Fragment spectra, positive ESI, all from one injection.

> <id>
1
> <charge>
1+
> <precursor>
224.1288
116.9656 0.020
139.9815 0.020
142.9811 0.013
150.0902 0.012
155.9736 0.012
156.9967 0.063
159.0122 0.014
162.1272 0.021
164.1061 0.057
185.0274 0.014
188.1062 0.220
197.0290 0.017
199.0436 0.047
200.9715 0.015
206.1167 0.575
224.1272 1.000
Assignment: Ion formula C12H18NO3+; adduct and structure open. (p = 1.00). RT 75 s.
Peak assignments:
- m/z 164.1061 C10H14NO+ (C2H4O2 lost)
- m/z 188.1062 C12H14NO+ (2 H2O lost)
- m/z 206.1167 C12H16NO2+ (H2O lost)
- m/z 224.1272 precursor

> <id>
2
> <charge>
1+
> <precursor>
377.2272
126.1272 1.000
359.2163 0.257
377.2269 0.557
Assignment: Ion C17H33N2O7+, likely [M+H]+ of C17H32N2O7; structure open. (p = 0.97). RT 84 s.
Possible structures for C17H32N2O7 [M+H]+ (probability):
- CCCC1CC(C(=O)NC(C(C)O)C2OC(O)C(O)C(O)C2O)N(C)C1: 32%
- something else: 68%
Peak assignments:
- m/z 126.1272 C8H16N+
- m/z 359.2163 C17H31N2O6+ (H2O lost)
- m/z 377.2269 precursor

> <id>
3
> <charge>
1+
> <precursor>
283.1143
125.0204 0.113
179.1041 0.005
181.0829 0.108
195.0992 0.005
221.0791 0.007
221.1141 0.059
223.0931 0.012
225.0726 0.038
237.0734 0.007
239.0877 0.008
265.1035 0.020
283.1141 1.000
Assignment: Ion C12H20NaO6+, likely [M+Na]+ of C12H20O6; structure open. (p = 0.99). RT 126 s.
Peak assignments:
- m/z 125.0204 C4H6NaO3+ (C8H14O3 lost)
- m/z 179.1041 C9H16NaO2+ (C3H4O4 lost)
- m/z 181.0829 C8H14NaO3+ (C4H6O3 lost)
- m/z 195.0992 C9H16NaO3+ (C3H4O3 lost)
- m/z 221.1141 C11H18NaO3+ (CH2O3 lost)
- m/z 223.0931 C10H16NaO4+ (C2H4O2 lost)
- m/z 225.0726 C9H14NaO5+ (C3H6O lost)
- m/z 237.0734 C10H14NaO5+ (C2H6O lost)
- m/z 239.0877 C10H16NaO5+ (C2H4O lost)
- m/z 265.1035 C12H18NaO5+ (H2O lost)
- m/z 283.1141 precursor

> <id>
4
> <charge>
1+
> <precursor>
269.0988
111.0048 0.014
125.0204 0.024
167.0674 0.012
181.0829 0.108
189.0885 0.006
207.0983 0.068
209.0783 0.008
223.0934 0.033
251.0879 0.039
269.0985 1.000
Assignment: Ion C11H18NaO6+, likely [M+Na]+ of C11H18O6; structure open. (p = 0.99). RT 137 s.
Peak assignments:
- m/z 111.0048 C3H4NaO3+ (C8H14O3 lost)
- m/z 125.0204 C4H6NaO3+ (C7H12O3 lost)
- m/z 167.0674 C7H12NaO3+ (C4H6O3 lost)
- m/z 181.0829 C8H14NaO3+ (C3H4O3 lost)
- m/z 189.0885 C10H14NaO2+ (CH4O4 lost)
- m/z 207.0983 C10H16NaO3+ (CH2O3 lost)
- m/z 209.0783 C9H14NaO4+ (C2H4O2 lost)
- m/z 223.0934 C10H16NaO4+ (CH2O2 lost)
- m/z 251.0879 C11H16NaO5+ (H2O lost)
- m/z 269.0985 precursor

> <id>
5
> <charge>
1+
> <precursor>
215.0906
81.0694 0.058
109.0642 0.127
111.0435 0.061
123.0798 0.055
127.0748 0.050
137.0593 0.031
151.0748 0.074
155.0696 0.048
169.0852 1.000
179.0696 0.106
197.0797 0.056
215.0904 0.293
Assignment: Ion C10H15O5+, likely [M+H]+ of C10H14O5; structure open. (p = 0.92). RT 144 s.
Peak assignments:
- m/z 81.0694 C6H9+ (C4H6O5 lost)
- m/z 109.0642 C7H9O+ (C3H6O4 lost)
- m/z 111.0435 C6H7O2+ (C4H8O3 lost)
- m/z 127.0748 C7H11O2+ (C3H4O3 lost)
- m/z 151.0748 C9H11O2+ (CH2O2 + H2O lost)
- m/z 155.0696 C8H11O3+ (C2H4O2 lost)
- m/z 169.0852 C9H13O3+ (CH2O2 lost)
- m/z 179.0696 C10H11O3+ (2 H2O lost)
- m/z 197.0797 C10H13O4+ (H2O lost)
- m/z 215.0904 precursor

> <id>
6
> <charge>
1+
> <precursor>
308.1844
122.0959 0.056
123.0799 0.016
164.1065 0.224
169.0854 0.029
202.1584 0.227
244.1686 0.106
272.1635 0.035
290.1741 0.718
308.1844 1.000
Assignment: Ion C17H26NO4+, likely [M+H]+ of C17H25NO4; structure open. (p = 0.95). RT 145 s.
Peak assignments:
- m/z 122.0959 C8H12N+ (C9H14O4 lost)
- m/z 164.1065 C10H14NO+ (C7H12O3 lost)
- m/z 169.0854 C9H13O3+ (C8H13NO lost)
- m/z 202.1584 C14H20N+ (C3H6O4 lost)
- m/z 244.1686 C16H22NO+ (CH2O2 + H2O lost)
- m/z 272.1635 C17H22NO2+ (2 H2O lost)
- m/z 290.1741 C17H24NO3+ (H2O lost)
- m/z 308.1844 precursor

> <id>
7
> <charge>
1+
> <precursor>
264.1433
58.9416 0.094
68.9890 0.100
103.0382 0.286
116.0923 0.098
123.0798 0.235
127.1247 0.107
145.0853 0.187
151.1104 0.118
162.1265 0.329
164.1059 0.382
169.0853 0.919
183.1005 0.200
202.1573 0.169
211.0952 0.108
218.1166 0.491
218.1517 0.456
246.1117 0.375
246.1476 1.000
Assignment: No confident match or formula. RT 152 s.

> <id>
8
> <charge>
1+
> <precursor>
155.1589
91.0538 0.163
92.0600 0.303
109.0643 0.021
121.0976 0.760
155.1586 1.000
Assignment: Not annotated. RT 160 s.

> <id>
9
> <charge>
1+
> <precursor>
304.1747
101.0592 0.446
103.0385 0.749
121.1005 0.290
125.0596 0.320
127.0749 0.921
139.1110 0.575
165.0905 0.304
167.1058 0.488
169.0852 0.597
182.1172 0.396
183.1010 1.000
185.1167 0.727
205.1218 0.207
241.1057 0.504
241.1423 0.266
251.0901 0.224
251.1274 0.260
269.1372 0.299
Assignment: Ion formula C14H26NO6+; adduct and structure open. (p = 1.00). RT 174 s.
Peak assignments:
- m/z 101.0592 C5H9O2+
- m/z 103.0385 C4H7O3+
- m/z 121.1005 C9H13+ (C5H13NO6 lost)
- m/z 125.0596 C7H9O2+ (C7H17NO4 lost)
- m/z 127.0749 C7H11O2+ (C7H15NO4 lost)
- m/z 139.1110 C9H15O+ (C5H11NO5 lost)
- m/z 165.0905 C10H13O2+ (C4H13NO4 lost)
- m/z 167.1058 C10H15O2+ (C4H11NO4 lost)
- m/z 169.0852 C9H13O3+ (C5H13NO3 lost)
- m/z 182.1172 C10H16NO2+ (C4H10O4 lost)
- m/z 183.1010 C10H15O3+ (C4H11NO3 lost)
- m/z 185.1167 C10H17O3+ (C4H9NO3 lost)
- m/z 205.1218 C13H17O2+ (CH9NO4 lost)
- m/z 241.1057 C12H17O5+ (C2H9NO lost)
- m/z 241.1423 C13H21O4+ (CH5NO2 lost)
- m/z 251.1274 C14H19O4+ (2 H2O + NH3 lost)
- m/z 269.1372 C14H21O5+ (H2O + NH3 lost)

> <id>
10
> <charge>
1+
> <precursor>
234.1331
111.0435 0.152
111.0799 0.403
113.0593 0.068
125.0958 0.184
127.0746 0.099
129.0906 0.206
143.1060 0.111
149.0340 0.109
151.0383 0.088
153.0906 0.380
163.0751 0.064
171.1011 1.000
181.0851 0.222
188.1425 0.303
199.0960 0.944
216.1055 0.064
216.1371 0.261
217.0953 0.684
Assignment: Ion C10H20NO5+, likely [M+NH4]+ of C10H16O5; structure open. (p = 0.92). RT 192 s.
Peak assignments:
- m/z 111.0435 C6H7O2+ (C4H13NO3 lost)
- m/z 111.0799 C7H11O+ (C3H9NO4 lost)
- m/z 113.0593 C6H9O2+ (C4H11NO3 lost)
- m/z 125.0958 C8H13O+ (C2H7NO4 lost)
- m/z 127.0746 C7H11O2+ (C3H9NO3 lost)
- m/z 129.0906 C7H13O2+ (C3H7NO3 lost)
- m/z 143.1060 C8H15O2+ (C2H5NO3 lost)
- m/z 153.0906 C9H13O2+ (CH7NO3 lost)
- m/z 163.0751 C10H11O2+ (H9NO3 lost)
- m/z 171.1011 C9H15O3+ (CH5NO2 lost)
- m/z 181.0851 C10H13O3+ (2 H2O + NH3 lost)
- m/z 199.0960 C10H15O4+ (H2O + NH3 lost)

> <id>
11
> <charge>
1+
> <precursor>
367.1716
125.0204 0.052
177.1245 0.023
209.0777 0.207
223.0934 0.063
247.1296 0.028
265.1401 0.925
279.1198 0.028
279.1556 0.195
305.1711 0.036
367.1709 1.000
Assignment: Ion C17H28NaO7+, likely [M+Na]+ of C17H28O7; structure open. (p = 0.90). RT 206 s.
Peak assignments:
- m/z 125.0204 C4H6NaO3+
- m/z 209.0777 C9H14NaO4+ (C8H14O3 lost)
- m/z 223.0934 C10H16NaO4+ (C7H12O3 lost)
- m/z 265.1401 C13H22NaO4+ (C4H6O3 lost)
- m/z 279.1556 C14H24NaO4+ (C3H4O3 lost)
- m/z 367.1709 precursor

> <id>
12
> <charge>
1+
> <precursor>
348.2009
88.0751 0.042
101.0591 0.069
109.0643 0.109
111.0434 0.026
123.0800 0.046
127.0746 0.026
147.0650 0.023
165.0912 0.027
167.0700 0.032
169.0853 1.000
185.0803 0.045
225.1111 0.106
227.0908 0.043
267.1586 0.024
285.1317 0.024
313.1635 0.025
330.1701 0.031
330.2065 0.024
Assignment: Ion C16H30NO7+, likely [M+NH4]+ of C16H26O7; structure open. (p = 0.93). RT 219 s.
Peak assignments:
- m/z 101.0591 C5H9O2+
- m/z 109.0643 C7H9O+
- m/z 169.0853 C9H13O3+ (C7H17NO4 lost)
- m/z 185.0803 C9H13O4+ (C7H17NO3 lost)

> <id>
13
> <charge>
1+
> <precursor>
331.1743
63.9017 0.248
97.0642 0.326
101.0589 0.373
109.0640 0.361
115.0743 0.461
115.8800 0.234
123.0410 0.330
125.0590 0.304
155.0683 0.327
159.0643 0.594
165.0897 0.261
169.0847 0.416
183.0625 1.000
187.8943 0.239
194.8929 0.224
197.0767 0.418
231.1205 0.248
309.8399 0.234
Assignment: No confident match or formula. RT 221 s.

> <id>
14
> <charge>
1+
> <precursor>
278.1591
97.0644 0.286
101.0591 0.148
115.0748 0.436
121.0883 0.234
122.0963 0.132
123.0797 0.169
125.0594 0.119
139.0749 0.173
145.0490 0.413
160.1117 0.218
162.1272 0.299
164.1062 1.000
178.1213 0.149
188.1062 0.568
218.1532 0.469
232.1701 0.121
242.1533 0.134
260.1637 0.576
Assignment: Ion formula C12H24NO6+; adduct and structure open. Another ion of the same compound would help confirm this. (p = 0.90). RT 228 s.
Peak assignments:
- m/z 97.0644 C6H9O+ (C6H15NO5 lost)
- m/z 101.0591 C5H9O2+ (C7H15NO4 lost)
- m/z 115.0748 C6H11O2+ (C6H13NO4 lost)
- m/z 125.0594 C7H9O2+ (C5H15NO4 lost)
- m/z 139.0749 C8H11O2+ (C4H13NO4 lost)
- m/z 145.0490 C6H9O4+ (C6H15NO2 lost)
- m/z 160.1117 C11H14N+ (CH10O6 lost)
- m/z 162.1272 C11H16N+ (CH8O6 lost)
- m/z 164.1062 C10H14NO+ (C2H10O5 lost)
- m/z 178.1213 C11H16NO+ (CH8O5 lost)
- m/z 188.1062 C12H14NO+ (H10O5 lost)

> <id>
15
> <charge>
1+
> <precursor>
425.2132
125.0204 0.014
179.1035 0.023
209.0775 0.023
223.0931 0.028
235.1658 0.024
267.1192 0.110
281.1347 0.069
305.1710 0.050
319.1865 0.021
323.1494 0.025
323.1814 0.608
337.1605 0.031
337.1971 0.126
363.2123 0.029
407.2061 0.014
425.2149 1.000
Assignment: Ion C20H34NaO8+, likely [M+Na]+ of C20H34O8; structure open. (p = 0.99). RT 234 s.
Peak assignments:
- m/z 223.0931 C10H16NaO4+
- m/z 235.1658 C13H24NaO2+ (C7H10O6 lost)
- m/z 267.1192 C12H20NaO5+ (C8H14O3 lost)
- m/z 281.1347 C13H22NaO5+ (C7H12O3 lost)
- m/z 305.1710 C16H26NaO4+ (C4H8O4 lost)
- m/z 323.1494 C17H23O6+ (C3H11NaO2 lost)
- m/z 323.1814 C16H28NaO5+ (C4H6O3 lost)
- m/z 337.1605 C16H26NaO6+ (C4H8O2 lost)
- m/z 337.1971 C17H30NaO5+ (C3H4O3 lost)
- m/z 363.2123 C19H32NaO5+ (CH2O3 lost)
- m/z 425.2149 precursor

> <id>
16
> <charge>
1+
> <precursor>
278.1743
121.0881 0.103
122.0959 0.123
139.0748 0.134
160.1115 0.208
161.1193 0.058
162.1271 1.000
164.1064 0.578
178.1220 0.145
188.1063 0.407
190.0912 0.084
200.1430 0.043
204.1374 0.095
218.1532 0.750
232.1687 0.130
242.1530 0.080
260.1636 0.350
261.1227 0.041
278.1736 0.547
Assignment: Ion C16H24NO3+, likely [M+H]+ of C16H23NO3; structure open. (p = 0.84). RT 240 s.
Peak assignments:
- m/z 121.0881 C8H11N+•
- m/z 122.0959 C8H12N+ (C8H12O3 lost)
- m/z 139.0748 C8H11O2+ (C8H13NO lost)
- m/z 160.1115 C11H14N+ (C5H10O3 lost)
- m/z 162.1271 C11H16N+ (C5H8O3 lost)
- m/z 164.1064 C10H14NO+ (C6H10O2 lost)
- m/z 178.1220 C11H16NO+ (C5H8O2 lost)
- m/z 188.1063 C12H14NO+ (C4H10O2 lost)
- m/z 200.1430 C14H18N+ (C2H6O3 lost)
- m/z 204.1374 C13H18NO+ (C3H6O2 lost)
- m/z 218.1532 C14H20NO+ (C2H4O2 lost)
- m/z 232.1687 C15H22NO+ (CH2O2 lost)
- m/z 242.1530 C16H20NO+ (2 H2O lost)
- m/z 260.1636 C16H22NO2+ (H2O lost)
- m/z 278.1736 precursor

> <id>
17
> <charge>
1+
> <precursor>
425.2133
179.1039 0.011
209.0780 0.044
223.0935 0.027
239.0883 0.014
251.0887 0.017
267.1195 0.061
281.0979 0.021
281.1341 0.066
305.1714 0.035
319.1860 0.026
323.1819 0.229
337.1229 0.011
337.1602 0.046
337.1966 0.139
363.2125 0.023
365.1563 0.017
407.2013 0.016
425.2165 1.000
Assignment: Ion C20H34NaO8+, likely [M+Na]+ of C20H34O8; structure open. (p = 0.99). RT 257 s.
Peak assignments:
- m/z 179.1039 C9H16NaO2+
- m/z 209.0780 C9H14NaO4+
- m/z 223.0935 C10H16NaO4+
- m/z 239.0883 C10H16NaO5+ (C10H18O3 lost)
- m/z 251.0887 C11H16NaO5+ (C9H18O3 lost)
- m/z 267.1195 C12H20NaO5+ (C8H14O3 lost)
- m/z 281.0979 C12H18NaO6+ (C8H16O2 lost)
- m/z 281.1341 C13H22NaO5+ (C7H12O3 lost)
- m/z 305.1714 C16H26NaO4+ (C4H8O4 lost)
- m/z 319.1860 C17H28NaO4+ (C3H6O4 lost)
- m/z 323.1819 C16H28NaO5+ (C4H6O3 lost)
- m/z 337.1229 C15H22NaO7+ (C5H12O lost)
- m/z 337.1602 C16H26NaO6+ (C4H8O2 lost)
- m/z 337.1966 C17H30NaO5+ (C3H4O3 lost)
- m/z 363.2125 C19H32NaO5+ (CH2O3 lost)
- m/z 365.1563 C17H26NaO7+ (C3H8O lost)
- m/z 407.2013 C20H32NaO7+ (H2O lost)
- m/z 425.2165 precursor

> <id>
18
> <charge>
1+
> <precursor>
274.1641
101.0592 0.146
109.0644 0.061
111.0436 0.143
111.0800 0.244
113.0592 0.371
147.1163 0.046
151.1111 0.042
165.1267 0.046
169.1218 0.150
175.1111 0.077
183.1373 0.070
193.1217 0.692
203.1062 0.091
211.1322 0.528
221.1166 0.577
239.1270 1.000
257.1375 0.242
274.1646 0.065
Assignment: Ion formula C13H24NO5+; adduct and structure open. (p = 1.00). RT 262 s.
Peak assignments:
- m/z 101.0592 C5H9O2+ (C8H15NO3 lost)
- m/z 109.0644 C7H9O+ (C6H15NO4 lost)
- m/z 111.0436 C6H7O2+ (C7H17NO3 lost)
- m/z 111.0800 C7H11O+ (C6H13NO4 lost)
- m/z 113.0592 C6H9O2+ (C7H15NO3 lost)
- m/z 147.1163 C11H15+ (C2H9NO5 lost)
- m/z 151.1111 C10H15O+ (C3H9NO4 lost)
- m/z 165.1267 C11H17O+ (C2H7NO4 lost)
- m/z 169.1218 C10H17O2+ (C3H7NO3 lost)
- m/z 175.1111 C12H15O+ (CH9NO4 lost)
- m/z 183.1373 C11H19O2+ (C2H5NO3 lost)
- m/z 193.1217 C12H17O2+ (CH7NO3 lost)
- m/z 203.1062 C13H15O2+ (H9NO3 lost)
- m/z 211.1322 C12H19O3+ (CH5NO2 lost)
- m/z 221.1166 C13H17O3+ (2 H2O + NH3 lost)
- m/z 239.1270 C13H19O4+ (H2O + NH3 lost)
- m/z 257.1375 C13H21O5+ (NH3 lost)
- m/z 274.1646 precursor

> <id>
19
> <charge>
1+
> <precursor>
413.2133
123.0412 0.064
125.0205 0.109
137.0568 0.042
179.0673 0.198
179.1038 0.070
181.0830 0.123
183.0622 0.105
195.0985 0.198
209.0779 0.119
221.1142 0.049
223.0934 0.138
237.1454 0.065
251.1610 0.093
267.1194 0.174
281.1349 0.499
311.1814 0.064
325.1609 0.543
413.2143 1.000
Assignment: Ion C19H34NaO8+, likely [M+Na]+ of C19H34O8; structure open. (p = 0.93). RT 270 s.
Peak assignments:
- m/z 125.0205 C4H6NaO3+
- m/z 137.0568 C6H10NaO2+
- m/z 179.0673 C8H12NaO3+
- m/z 179.1038 C9H16NaO2+
- m/z 181.0830 C8H14NaO3+
- m/z 183.0622 C7H12NaO4+
- m/z 195.0985 C9H16NaO3+
- m/z 209.0779 C9H14NaO4+
- m/z 221.1142 C11H18NaO3+ (C8H16O5 lost)
- m/z 223.0934 C10H16NaO4+ (C9H18O4 lost)
- m/z 237.1454 C12H22NaO3+ (C7H12O5 lost)
- m/z 251.1610 C13H24NaO3+ (C6H10O5 lost)
- m/z 267.1194 C12H20NaO5+ (C7H14O3 lost)
- m/z 281.1349 C13H22NaO5+ (C6H12O3 lost)
- m/z 311.1814 C15H28NaO5+ (C4H6O3 lost)
- m/z 325.1609 C15H26NaO6+ (C4H8O2 lost)
- m/z 413.2143 precursor

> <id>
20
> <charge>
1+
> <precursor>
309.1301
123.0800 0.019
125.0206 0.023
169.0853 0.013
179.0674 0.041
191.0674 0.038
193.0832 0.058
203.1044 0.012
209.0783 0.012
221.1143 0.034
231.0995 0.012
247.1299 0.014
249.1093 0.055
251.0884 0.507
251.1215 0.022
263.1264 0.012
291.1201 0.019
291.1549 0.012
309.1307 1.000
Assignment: Ion C14H22NaO6+, likely [M+Na]+ of C14H22O6; structure open. (p = 0.96). RT 272 s.
Peak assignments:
- m/z 125.0206 C4H6NaO3+ (C10H16O3 lost)
- m/z 179.0674 C8H12NaO3+ (C6H10O3 lost)
- m/z 191.0674 C9H12NaO3+ (C5H10O3 lost)
- m/z 193.0832 C9H14NaO3+ (C5H8O3 lost)
- m/z 221.1143 C11H18NaO3+ (C3H4O3 lost)
- m/z 249.1093 C12H18NaO4+ (C2H4O2 lost)
- m/z 251.0884 C11H16NaO5+ (C3H6O lost)
- m/z 309.1307 precursor

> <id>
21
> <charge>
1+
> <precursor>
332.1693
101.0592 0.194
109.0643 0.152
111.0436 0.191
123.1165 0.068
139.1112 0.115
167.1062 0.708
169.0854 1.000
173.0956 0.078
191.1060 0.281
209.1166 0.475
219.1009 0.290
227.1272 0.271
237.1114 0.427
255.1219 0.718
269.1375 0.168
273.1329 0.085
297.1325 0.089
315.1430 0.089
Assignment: Ion C15H26NO7+, likely [M+NH4]+ of C15H22O7; structure open. (p = 0.94). RT 289 s.
Peak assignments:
- m/z 101.0592 C5H9O2+
- m/z 109.0643 C7H9O+
- m/z 111.0436 C6H7O2+
- m/z 123.1165 C9H15+
- m/z 139.1112 C9H15O+ (C6H11NO6 lost)
- m/z 167.1062 C10H15O2+ (C5H11NO5 lost)
- m/z 169.0854 C9H13O3+ (C6H13NO4 lost)
- m/z 173.0956 C12H13O+ (C3H13NO6 lost)
- m/z 191.1060 C12H15O2+ (C3H11NO5 lost)
- m/z 209.1166 C12H17O3+ (C3H9NO4 lost)
- m/z 219.1009 C13H15O3+ (C2H11NO4 lost)
- m/z 227.1272 C12H19O4+ (C3H7NO3 lost)
- m/z 237.1114 C13H17O4+ (C2H9NO3 lost)
- m/z 255.1219 C13H19O5+ (C2H7NO2 lost)
- m/z 269.1375 C14H21O5+ (CH5NO2 lost)
- m/z 273.1329 C13H21O6+ (C2H5NO lost)
- m/z 297.1325 C15H21O6+ (H2O + NH3 lost)
- m/z 315.1430 C15H23O7+ (NH3 lost)

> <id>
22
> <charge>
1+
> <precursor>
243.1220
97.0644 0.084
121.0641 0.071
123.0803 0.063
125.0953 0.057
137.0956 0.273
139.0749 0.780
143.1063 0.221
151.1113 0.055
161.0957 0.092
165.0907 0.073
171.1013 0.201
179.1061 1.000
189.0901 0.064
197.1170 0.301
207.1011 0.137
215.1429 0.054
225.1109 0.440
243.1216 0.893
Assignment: Ion C12H19O5+, likely [M+H]+ of C12H18O5; structure open. (p = 0.81). RT 296 s.
Peak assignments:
- m/z 97.0644 C6H9O+ (C6H10O4 lost)
- m/z 121.0641 C8H9O+ (C4H10O4 lost)
- m/z 125.0953 C8H13O+ (C4H6O4 lost)
- m/z 137.0956 C9H13O+ (C3H6O4 lost)
- m/z 139.0749 C8H11O2+ (C4H8O3 lost)
- m/z 143.1063 C8H15O2+ (C4H4O3 lost)
- m/z 151.1113 C10H15O+ (C2H4O4 lost)
- m/z 161.0957 C11H13O+ (CH6O4 lost)
- m/z 165.0907 C10H13O2+ (C2H6O3 lost)
- m/z 171.1013 C9H15O3+ (C3H4O2 lost)
- m/z 179.1061 C11H15O2+ (CH2O2 + H2O lost)
- m/z 189.0901 C12H13O2+ (3 H2O lost)
- m/z 197.1170 C11H17O3+ (CH2O2 lost)
- m/z 207.1011 C12H15O3+ (2 H2O lost)
- m/z 225.1109 C12H17O4+ (H2O lost)
- m/z 243.1216 precursor

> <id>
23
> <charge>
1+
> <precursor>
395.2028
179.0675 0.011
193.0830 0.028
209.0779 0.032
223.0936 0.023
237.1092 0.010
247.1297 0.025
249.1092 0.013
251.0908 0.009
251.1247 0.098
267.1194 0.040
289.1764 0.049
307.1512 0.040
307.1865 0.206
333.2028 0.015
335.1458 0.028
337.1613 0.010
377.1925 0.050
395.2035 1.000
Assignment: Ion C19H32NaO7+, likely [M+Na]+ of C19H32O7; structure open. (p = 0.90). RT 305 s.
Peak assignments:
- m/z 179.0675 C8H12NaO3+
- m/z 193.0830 C9H14NaO3+
- m/z 209.0779 C9H14NaO4+ (C10H18O3 lost)
- m/z 223.0936 C10H16NaO4+ (C9H16O3 lost)
- m/z 237.1092 C11H18NaO4+ (C8H14O3 lost)
- m/z 247.1297 C13H20NaO3+ (C6H12O4 lost)
- m/z 249.1092 C12H18NaO4+ (C7H14O3 lost)
- m/z 251.1247 C12H20NaO4+ (C7H12O3 lost)
- m/z 267.1194 C12H20NaO5+ (C7H12O2 lost)
- m/z 289.1764 C16H26NaO3+ (C3H6O4 lost)
- m/z 307.1865 C16H28NaO4+ (C3H4O3 lost)
- m/z 333.2028 C18H30NaO4+ (CH2O3 lost)
- m/z 335.1458 C16H24NaO6+ (C3H8O lost)
- m/z 377.1925 C19H30NaO6+ (H2O lost)
- m/z 395.2035 precursor

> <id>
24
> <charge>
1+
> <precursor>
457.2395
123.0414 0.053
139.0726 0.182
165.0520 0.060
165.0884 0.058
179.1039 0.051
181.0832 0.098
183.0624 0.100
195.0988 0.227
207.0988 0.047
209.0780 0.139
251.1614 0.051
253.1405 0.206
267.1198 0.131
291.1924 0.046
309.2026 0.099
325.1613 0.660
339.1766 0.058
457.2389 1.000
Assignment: Ion C21H38NaO9+, likely [M+Na]+ of C21H38O9; structure open. (p = 0.92). RT 310 s.
Peak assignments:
- m/z 139.0726 C6H12NaO2+
- m/z 165.0520 C7H10NaO3+
- m/z 165.0884 C8H14NaO2+
- m/z 179.1039 C9H16NaO2+
- m/z 181.0832 C8H14NaO3+
- m/z 183.0624 C7H12NaO4+
- m/z 195.0988 C9H16NaO3+
- m/z 207.0988 C10H16NaO3+
- m/z 209.0780 C9H14NaO4+
- m/z 251.1614 C13H24NaO3+
- m/z 253.1405 C12H22NaO4+
- m/z 267.1198 C12H20NaO5+ (C9H18O4 lost)
- m/z 291.1924 C16H28NaO3+ (C5H10O6 lost)
- m/z 309.2026 C16H30NaO4+ (C5H8O5 lost)
- m/z 325.1613 C15H26NaO6+ (C6H12O3 lost)
- m/z 339.1766 C16H28NaO6+ (C5H10O3 lost)
- m/z 457.2389 precursor

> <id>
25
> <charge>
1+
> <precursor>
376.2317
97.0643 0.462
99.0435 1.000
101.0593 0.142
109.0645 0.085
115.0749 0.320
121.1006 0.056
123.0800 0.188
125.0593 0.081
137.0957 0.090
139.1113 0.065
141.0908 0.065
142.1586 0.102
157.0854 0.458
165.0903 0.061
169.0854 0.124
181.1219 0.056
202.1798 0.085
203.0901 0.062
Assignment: Ion C18H34NO7+, likely [M+NH4]+ of C18H30O7; structure open. (p = 0.95). RT 315 s.
Peak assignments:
- m/z 97.0643 C6H9O+
- m/z 99.0435 C5H7O2+
- m/z 101.0593 C5H9O2+
- m/z 109.0645 C7H9O+
- m/z 115.0749 C6H11O2+
- m/z 121.1006 C9H13+
- m/z 125.0593 C7H9O2+
- m/z 137.0957 C9H13O+
- m/z 139.1113 C9H15O+
- m/z 141.0908 C8H13O2+
- m/z 157.0854 C8H13O3+
- m/z 165.0903 C10H13O2+
- m/z 169.0854 C9H13O3+
- m/z 181.1219 C11H17O2+ (C7H17NO5 lost)
- m/z 202.1798 C11H24NO2+ (C7H10O5 lost)
- m/z 203.0901 C9H15O5+ (C9H19NO2 lost)

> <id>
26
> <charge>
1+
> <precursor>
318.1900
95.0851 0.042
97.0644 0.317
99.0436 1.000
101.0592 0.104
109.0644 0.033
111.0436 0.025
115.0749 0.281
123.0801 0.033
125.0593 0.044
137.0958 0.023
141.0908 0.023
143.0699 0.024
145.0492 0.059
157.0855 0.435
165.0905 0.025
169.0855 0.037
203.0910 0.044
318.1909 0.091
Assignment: Ion C15H28NO6+, likely [M+NH4]+ of C15H24O6; structure open. (p = 0.93). RT 319 s.
Peak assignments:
- m/z 95.0851 C7H11+
- m/z 97.0644 C6H9O+
- m/z 99.0436 C5H7O2+
- m/z 101.0592 C5H9O2+
- m/z 115.0749 C6H11O2+
- m/z 125.0593 C7H9O2+ (C8H19NO4 lost)
- m/z 145.0492 C6H9O4+ (C9H19NO2 lost)
- m/z 157.0855 C8H13O3+ (C7H15NO3 lost)
- m/z 203.0910 C9H15O5+ (C6H13NO lost)
- m/z 318.1909 precursor

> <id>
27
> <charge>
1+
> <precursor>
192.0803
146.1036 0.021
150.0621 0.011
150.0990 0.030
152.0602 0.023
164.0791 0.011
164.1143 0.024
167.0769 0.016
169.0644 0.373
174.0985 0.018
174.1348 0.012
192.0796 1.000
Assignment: Unknown. RT 320 s.

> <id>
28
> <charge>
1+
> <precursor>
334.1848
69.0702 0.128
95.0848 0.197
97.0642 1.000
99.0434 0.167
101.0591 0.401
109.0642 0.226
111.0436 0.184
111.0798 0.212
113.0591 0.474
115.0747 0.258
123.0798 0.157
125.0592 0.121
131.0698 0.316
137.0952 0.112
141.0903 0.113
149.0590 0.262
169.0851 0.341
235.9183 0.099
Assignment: Ion C15H28NO7+, likely [M+NH4]+ of C15H24O7; structure open. (p = 0.91). RT 360 s.
Peak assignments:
- m/z 69.0702 C5H9+
- m/z 95.0848 C7H11+
- m/z 97.0642 C6H9O+
- m/z 99.0434 C5H7O2+
- m/z 101.0591 C5H9O2+
- m/z 109.0642 C7H9O+
- m/z 111.0436 C6H7O2+
- m/z 111.0798 C7H11O+
- m/z 113.0591 C6H9O2+
- m/z 115.0747 C6H11O2+
- m/z 125.0592 C7H9O2+
- m/z 131.0698 C6H11O3+
- m/z 137.0952 C9H13O+ (C6H15NO6 lost)
- m/z 141.0903 C8H13O2+ (C7H15NO5 lost)
- m/z 149.0590 C9H9O2+ (C6H19NO5 lost)
- m/z 169.0851 C9H13O3+ (C6H15NO4 lost)

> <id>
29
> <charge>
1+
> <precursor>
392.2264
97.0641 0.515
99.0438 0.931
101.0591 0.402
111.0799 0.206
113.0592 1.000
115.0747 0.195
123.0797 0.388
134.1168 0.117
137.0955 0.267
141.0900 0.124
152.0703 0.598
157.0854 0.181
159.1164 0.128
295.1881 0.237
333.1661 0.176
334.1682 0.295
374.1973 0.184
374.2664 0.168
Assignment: Ion formula C18H34NO8+; adduct and structure open. Another ion of the same compound would help confirm this. (p = 0.93). RT 360 s.
Peak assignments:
- m/z 97.0641 C6H9O+
- m/z 99.0438 C5H7O2+
- m/z 101.0591 C5H9O2+
- m/z 111.0799 C7H11O+
- m/z 113.0592 C6H9O2+
- m/z 115.0747 C6H11O2+
- m/z 137.0955 C9H13O+
- m/z 141.0900 C8H13O2+
- m/z 152.0703 C8H10NO2+
- m/z 157.0854 C8H13O3+
- m/z 159.1164 C12H15+
- m/z 295.1881 C17H27O4+ (CH7NO4 lost)

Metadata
MS platform: LTQ Orbitrap Elite
Run details: material: sea spray aerosol on filter; run type: standard
Title: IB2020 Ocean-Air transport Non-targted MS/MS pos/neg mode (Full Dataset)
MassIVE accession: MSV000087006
